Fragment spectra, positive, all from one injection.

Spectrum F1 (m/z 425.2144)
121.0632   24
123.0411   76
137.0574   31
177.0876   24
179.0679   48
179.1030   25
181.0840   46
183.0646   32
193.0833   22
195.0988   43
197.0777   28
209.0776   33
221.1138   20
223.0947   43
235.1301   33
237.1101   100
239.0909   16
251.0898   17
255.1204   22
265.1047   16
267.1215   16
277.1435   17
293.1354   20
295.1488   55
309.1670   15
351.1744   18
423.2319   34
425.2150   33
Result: Likely formula C20H34O8 ([M+Na]+, ion C20H34NaO8+). (p = 0.90). Observed at 713 s.

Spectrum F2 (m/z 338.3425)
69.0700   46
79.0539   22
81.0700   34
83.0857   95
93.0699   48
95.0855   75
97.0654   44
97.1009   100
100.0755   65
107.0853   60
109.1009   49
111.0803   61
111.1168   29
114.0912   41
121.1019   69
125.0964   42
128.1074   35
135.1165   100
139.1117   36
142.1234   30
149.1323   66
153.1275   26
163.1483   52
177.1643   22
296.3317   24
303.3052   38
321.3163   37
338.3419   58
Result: Composition C22H44NO+; not identified further. Likely class: Fatty Acyls. (p = 1.00). Observed at 546 s.

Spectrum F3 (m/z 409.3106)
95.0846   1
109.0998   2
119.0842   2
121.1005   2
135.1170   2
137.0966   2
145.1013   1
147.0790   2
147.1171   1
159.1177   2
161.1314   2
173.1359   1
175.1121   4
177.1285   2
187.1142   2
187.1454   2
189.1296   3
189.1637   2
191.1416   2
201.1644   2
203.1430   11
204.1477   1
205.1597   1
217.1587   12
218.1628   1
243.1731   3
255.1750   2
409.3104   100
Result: Likely formula C28H40O2 ([M+H]+, ion C28H41O2+). (p = 0.94). Observed at 459 s.
Structure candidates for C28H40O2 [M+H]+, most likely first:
  CC1CC(=O)CC2(C)C1CCC1(C)C2CC=C2C3=C(CCC(C)(C)C3=O)CCC21C: 0.25
  CC1(C)CC(=O)C2=C(C1)C1=CCC3C(C)(CCC4C(C)(C)C(=O)CCC43C)C1CC2: 0.13
  something else: 0.62

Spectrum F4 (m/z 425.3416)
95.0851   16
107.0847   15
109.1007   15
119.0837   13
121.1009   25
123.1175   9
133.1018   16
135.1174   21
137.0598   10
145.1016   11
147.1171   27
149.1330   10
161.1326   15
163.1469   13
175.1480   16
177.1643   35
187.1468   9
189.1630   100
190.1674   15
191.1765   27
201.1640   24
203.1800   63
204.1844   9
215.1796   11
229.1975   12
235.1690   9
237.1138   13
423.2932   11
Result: Composition C29H45O2+; not identified further. Likely class: Prenol lipids. (p = 1.00). Observed at 439 s.

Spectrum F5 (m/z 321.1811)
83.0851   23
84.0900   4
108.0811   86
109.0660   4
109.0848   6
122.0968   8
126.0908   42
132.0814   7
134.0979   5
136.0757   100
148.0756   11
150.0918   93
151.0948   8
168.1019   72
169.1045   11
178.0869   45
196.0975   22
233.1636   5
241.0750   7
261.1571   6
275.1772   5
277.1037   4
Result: Likely formula C17H24N2O4 ([M+H]+, ion C17H25N2O4+). (p = 0.89). Observed at 240 s.

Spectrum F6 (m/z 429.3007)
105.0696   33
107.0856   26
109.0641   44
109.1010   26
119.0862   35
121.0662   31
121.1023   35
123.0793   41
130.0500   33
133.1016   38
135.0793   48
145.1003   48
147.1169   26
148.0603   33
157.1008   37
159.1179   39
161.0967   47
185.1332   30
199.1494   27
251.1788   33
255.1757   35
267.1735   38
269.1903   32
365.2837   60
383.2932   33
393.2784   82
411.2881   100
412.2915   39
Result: Composition C27H41O4+; not identified further. (p = 0.97). Observed at 376 s.

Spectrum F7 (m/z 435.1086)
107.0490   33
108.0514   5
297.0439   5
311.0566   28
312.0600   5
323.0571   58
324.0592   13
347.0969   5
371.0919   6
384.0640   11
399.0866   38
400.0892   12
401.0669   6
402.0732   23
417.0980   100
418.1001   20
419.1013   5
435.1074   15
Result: Likely formula C24H18O8 ([M+H]+, ion C24H19O8+). (p = 0.93). Observed at 245 s.

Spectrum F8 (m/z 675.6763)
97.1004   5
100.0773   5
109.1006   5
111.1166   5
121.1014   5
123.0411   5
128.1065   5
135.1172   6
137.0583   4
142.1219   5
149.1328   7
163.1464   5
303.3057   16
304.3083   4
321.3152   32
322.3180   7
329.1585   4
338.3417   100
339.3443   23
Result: Composition C44H87N2O2+; not identified further. Likely class: Fatty Acyls. (p = 0.99). Observed at 548 s.

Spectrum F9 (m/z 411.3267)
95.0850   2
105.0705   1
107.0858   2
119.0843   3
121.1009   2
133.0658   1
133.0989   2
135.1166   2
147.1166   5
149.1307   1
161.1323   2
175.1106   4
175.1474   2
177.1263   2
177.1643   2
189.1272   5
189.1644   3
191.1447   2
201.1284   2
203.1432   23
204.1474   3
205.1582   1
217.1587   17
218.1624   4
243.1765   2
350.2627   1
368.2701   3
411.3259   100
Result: Composition C28H43O2+; not identified further. (p = 0.99). Observed at 444 s.

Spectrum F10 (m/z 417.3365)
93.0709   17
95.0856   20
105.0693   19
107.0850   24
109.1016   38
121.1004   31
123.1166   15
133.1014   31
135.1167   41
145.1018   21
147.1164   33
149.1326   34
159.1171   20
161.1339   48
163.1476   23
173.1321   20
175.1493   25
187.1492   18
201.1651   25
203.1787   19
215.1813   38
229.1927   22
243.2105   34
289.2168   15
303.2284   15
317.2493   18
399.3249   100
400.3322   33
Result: Composition C27H45O3+; not identified further. Likely class: Steroids and steroid derivatives. (p = 1.00). Observed at 414 s.

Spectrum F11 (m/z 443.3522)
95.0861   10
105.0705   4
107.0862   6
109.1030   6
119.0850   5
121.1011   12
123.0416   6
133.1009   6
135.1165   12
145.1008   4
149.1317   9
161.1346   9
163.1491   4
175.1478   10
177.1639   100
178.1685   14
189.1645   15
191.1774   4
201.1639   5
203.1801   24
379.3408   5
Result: Likely formula C29H46O3 ([M+H]+, ion C29H47O3+). (p = 0.85). Observed at 440 s.

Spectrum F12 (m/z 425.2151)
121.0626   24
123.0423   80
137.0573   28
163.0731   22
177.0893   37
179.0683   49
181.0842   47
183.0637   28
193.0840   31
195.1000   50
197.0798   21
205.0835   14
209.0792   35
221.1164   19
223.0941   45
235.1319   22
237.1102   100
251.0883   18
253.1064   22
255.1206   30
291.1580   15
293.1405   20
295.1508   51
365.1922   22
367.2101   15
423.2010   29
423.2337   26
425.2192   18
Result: Likely formula C20H34O8 ([M+Na]+, ion C20H34NaO8+). (p = 0.90). Observed at 649 s.

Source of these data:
Source: Ceratotherium simum simum
MS platform: maXis
Study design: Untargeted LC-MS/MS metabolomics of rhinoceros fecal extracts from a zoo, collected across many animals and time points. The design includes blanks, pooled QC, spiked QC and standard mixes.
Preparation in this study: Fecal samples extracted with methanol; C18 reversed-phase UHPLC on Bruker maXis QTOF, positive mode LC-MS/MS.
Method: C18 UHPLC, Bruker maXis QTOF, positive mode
Material: feces
Extract: methanol
Project: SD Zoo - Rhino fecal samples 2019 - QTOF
